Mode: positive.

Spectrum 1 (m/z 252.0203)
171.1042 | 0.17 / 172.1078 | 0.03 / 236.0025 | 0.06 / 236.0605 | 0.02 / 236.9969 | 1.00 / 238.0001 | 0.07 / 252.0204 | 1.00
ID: Not annotated. RT 31.0 min.

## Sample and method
Source given for the study: environmental samples
Study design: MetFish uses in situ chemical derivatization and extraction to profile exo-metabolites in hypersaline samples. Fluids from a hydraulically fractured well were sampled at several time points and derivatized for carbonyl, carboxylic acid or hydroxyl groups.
Method: carbonyl derivatization
Data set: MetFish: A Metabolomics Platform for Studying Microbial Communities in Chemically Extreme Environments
